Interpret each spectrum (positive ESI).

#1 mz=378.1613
# W [up to 8%]
129.066	134.052	165.067 [C7H14ClO2+]	194.072	206.070
# M [8 to 33%]
109.046 [C7H6F+ fluorobenzyl]	147.058 [C7H12ClO+]	150.077	342.142 [C21H22ClFN+]	344.137	360.152 [C21H24ClFNO+]	361.157
# S [over 33%]
149.075 [C10H10F+]	378.163 [precursor]
Call: Neutral formula C21H25ClFNO2 ([M+H]+); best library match Reduced haloperidol, SMILES OC(CCCN1CCC(O)(c2ccc(Cl)cc2)CC1)c1ccc(F)cc1. Observed at 4.9 min.

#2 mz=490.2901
# W [up to 8%]
105.109	146.983	176.989	184.069	286.244	432.218
# M [8 to 33%]
104.108 [C5H14NO+]	285.242 [C17H33O3+]
# S [over 33%]
431.214 [C19H37NaO7P+]	490.291 [precursor]
Call: C22H46NO7P, [M+Na]+: LPC 14:0 or an isomer (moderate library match). Branching and the place of the chain on the backbone are not determined. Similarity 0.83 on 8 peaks. Observed at 7.0 min.

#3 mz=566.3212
# W [up to 8%]
105.070 [C8H9+]	119.085 [C9H11+]	125.000	361.278	508.253	550.346
# M [8 to 33%]
146.981	507.249 [C25H41NaO7P+]
# S [over 33%]
184.072	566.323 [precursor]
Call: The ion is C28H50NNaO7P+. Class: Glycerophospholipids. Observed at 7.4 min.

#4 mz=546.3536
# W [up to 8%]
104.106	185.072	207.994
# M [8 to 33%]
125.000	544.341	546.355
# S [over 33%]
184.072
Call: lysophosphatidylcholine; LPC 20:3; C28H52NO7P; [M+H]+. Observed at 7.7 min.

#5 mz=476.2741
# W [up to 8%]
120.969 [C2H2O4P+]	164.007 [C2H8NNaO4P+]	257.241	314.276	416.225	435.243
# M [8 to 33%]
195.001	313.270	415.222 [C19H37NaO6P+]	434.233
# S [over 33%]
433.231 [C19H39NaO7P+]	476.274 [precursor]
Call: LPE 16:0, C21H44NO7P, [M+Na]+ (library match). Class: lysophosphatidylethanolamine. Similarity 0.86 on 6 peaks. Observed at 7.7 min.

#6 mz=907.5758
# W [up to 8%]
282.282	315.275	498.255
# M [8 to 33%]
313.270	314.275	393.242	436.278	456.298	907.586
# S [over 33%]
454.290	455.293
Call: The ion is C42H89N2O14P2+. Class: Glycerophospholipids. Observed at 7.7 min.

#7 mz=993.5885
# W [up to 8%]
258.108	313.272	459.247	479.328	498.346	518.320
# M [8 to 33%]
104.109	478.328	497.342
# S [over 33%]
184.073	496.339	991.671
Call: Not annotated. Observed at 7.7 min.

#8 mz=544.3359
# W [up to 8%]
107.085 [C8H11+]	124.995	135.117 [C10H15+]	240.096	340.287	459.258	486.264	487.273
# M [8 to 33%]
104.107 [C5H14NO+]	184.073	339.286	485.264 [C23H43NaO7P+]
# S [over 33%]
146.982	544.335 [precursor]
Call: The ion is C26H52NNaO7P+. Class: Glycerophospholipids. Observed at 7.8 min.

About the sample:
Organism: Homo sapiens
MS platform: maXis
Preparation in this study: Tissue sections extracted with ethyl acetate:methanol:water 2:2:1 (1 ml/g), dried, analysed by LC-MS/MS on a maXis high-resolution QTOF.
Sample: clinical group: cystic fibrosis; extract: ethyl acetate:methanol:water 2:2:1; material: lung tissue
Dataset: Cystic Fibrosis Human lung tissue
